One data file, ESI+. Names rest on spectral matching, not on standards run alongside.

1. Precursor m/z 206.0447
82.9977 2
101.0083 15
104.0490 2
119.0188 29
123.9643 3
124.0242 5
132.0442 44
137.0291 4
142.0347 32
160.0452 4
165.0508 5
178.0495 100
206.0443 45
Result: Likely formula C10H7NO4 ([M+H]+, ion C10H8NO4+). RT 0.7 min.
Assigned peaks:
- 132.0442 = C8H6NO+ loss of C2H2O3
- 178.0495 = C9H8NO3+ loss of CO
- 206.0443 = precursor
Candidates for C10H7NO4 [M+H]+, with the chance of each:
- xanthurenic acid, O=C(O)c1cc(O)c2cccc(O)c2n1 0.12
- 3-hydroxykynurenic acid, O=C(O)c1[nH]c2ccccc2c(=O)c1O 0.03
- something else 0.85

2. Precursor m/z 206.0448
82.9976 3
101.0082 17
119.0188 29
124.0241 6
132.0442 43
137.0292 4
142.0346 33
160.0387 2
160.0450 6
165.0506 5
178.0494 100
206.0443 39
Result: Likely formula C10H7NO4 ([M+H]+, ion C10H8NO4+). RT 0.9 min.
Assigned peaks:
- 132.0442 = C8H6NO+ loss of C2H2O3
- 178.0494 = C9H8NO3+ loss of CO
- 206.0443 = precursor
Candidates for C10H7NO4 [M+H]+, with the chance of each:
- xanthurenic acid, O=C(O)c1cc(O)c2cccc(O)c2n1 0.12
- 3-hydroxykynurenic acid, O=C(O)c1[nH]c2ccccc2c(=O)c1O 0.03
- something else 0.85

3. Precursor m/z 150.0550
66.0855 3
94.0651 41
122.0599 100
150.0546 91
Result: Likely formula C8H7NO2 ([M+H]+, ion C8H8NO2+). RT 0.9 min.
Assigned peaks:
- 94.0651 = C6H8N+ loss of C2O2
- 122.0599 = C7H8NO+ loss of CO
- 150.0546 = precursor
Candidates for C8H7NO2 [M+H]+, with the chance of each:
- 2-methyl-6H-furo[2,3-b]pyrrole-5-carbaldehyde, Cc1cc2cc(C=O)[nH]c2o1 0.26
- 6,7-dihydro-1H-indole-2,3-dione, O=C1NC2=C(C=CCC2)C1=O 0.11
- 4,7-dihydro-1H-indole-2,3-dione, O=C1NC2=C(CC=CC2)C1=O 0.06
- 2-methylpyridine-3,5-dicarbaldehyde, Cc1ncc(C=O)cc1C=O 0.04
- something else 0.53

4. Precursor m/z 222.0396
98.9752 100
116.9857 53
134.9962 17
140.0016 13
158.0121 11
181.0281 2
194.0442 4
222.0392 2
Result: No confident match or formula. RT 1.0 min.

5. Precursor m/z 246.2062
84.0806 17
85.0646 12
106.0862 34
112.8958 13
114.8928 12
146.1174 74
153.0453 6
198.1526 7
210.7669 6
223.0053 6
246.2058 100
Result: Likely formula C13H27NO3 ([M+H]+, ion C13H28NO3+). RT 1.3 min.
Assigned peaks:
- 84.0806 = C5H10N+ loss of C8H18O3
- 85.0646 = C5H9O+ loss of C8H19NO2
- 106.0862 = C4H12NO2+ loss of C9H16O
- 146.1174 = C7H16NO2+ loss of C6H12O
- 246.2058 = precursor
Candidates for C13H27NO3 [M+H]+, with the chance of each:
- CC1(C)CC(O)CC(C)(C)N1CCOCCO (in silico) 0.17
- CC(C)(O)CON1C(C)(C)CC(O)CC1(C)C 0.09
- something else 0.74

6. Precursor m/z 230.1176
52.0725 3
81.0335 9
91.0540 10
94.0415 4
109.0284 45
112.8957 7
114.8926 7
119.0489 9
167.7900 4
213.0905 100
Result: Ion formula C14H16NO2+; adduct and structure open. RT 1.7 min.
Assigned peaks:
- 81.0335 = C5H5O+ loss of C9H11NO
- 91.0540 = C7H7+ loss of C7H9NO2
- 109.0284 = C6H5O2+ loss of C8H11N
- 119.0489 = C8H7O+ loss of C6H9NO
- 213.0905 = C14H13O2+ loss of NH3

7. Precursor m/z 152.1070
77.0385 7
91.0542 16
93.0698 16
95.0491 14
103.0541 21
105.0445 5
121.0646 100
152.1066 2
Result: Neutral formula C9H13NO ([M+H]+); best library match N-Methyltyramine, SMILES c1cc(CCNC)ccc1O. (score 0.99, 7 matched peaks). RT 2.0 min.
Assigned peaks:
- 77.0385 = C6H5+ phenyl
- 91.0542 = C7H7+ benzyl/tropylium
- 93.0698 = C7H9+ loss of C2H5NO
- 95.0491 = C6H7O+ loss of C3H7N
- 103.0541 = C8H7+ loss of CH7NO
- 121.0646 = C8H9O+ loss of CH5N
- 152.1066 = precursor

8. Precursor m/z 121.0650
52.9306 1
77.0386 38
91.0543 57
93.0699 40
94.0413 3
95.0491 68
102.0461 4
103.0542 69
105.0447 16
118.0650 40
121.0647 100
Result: Ion formula C8H9O+; adduct and structure open. RT 2.2 min.
Assigned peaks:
- 77.0386 = C6H5+ loss of C2H4O
- 91.0543 = C7H7+ loss of CH2O
- 93.0699 = C7H9+ loss of CO
- 95.0491 = C6H7O+ loss of C2H2
- 103.0542 = C8H7+ loss of H2O
- 121.0647 = precursor

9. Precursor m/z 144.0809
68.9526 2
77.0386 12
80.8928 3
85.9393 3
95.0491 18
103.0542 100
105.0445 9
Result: Ion formula C10H10N+; adduct and structure open. RT 2.3 min.
Assigned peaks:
- 77.0386 = C6H5+ loss of C4H5N
- 103.0542 = C8H7+ loss of C2H3N

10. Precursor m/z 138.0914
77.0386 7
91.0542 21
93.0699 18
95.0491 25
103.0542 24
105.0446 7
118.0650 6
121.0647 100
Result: Ion formula C8H12NO+; adduct and structure open. RT 2.3 min.
Assigned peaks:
- 77.0386 = C6H5+ loss of C2H7NO
- 91.0542 = C7H7+ loss of CH5NO
- 93.0699 = C7H9+ loss of CH3NO
- 95.0491 = C6H7O+ loss of C2H5N
- 103.0542 = C8H7+ loss of H2O + NH3
- 121.0647 = C8H9O+ loss of NH3

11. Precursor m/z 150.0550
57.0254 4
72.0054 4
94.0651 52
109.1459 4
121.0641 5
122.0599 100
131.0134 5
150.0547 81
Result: Likely formula C8H7NO2 ([M+H]+, ion C8H8NO2+). RT 2.3 min.
Assigned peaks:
- 94.0651 = C6H8N+ loss of C2O2
- 122.0599 = C7H8NO+ loss of CO
- 150.0547 = precursor
Candidates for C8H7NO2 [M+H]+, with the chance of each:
- 4-Hydroxymandelonitrile, N#CC(O)c1ccc(O)cc1 0.21
- something else 0.79

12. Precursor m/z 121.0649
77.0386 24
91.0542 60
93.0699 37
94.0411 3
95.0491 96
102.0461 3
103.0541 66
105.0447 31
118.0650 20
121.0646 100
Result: Ion formula C8H9O+; adduct and structure open. Possibly an in-source product of scan 10. RT 2.3 min.
Assigned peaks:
- 77.0386 = C6H5+ loss of C2H4O
- 91.0542 = C7H7+ loss of CH2O
- 93.0699 = C7H9+ loss of CO
- 95.0491 = C6H7O+ loss of C2H2
- 103.0541 = C8H7+ loss of H2O
- 121.0646 = precursor

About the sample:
MS platform: Thermo Fusion
Material: metabolite standards
Method: positive ion mode
Run type: standard
Dataset: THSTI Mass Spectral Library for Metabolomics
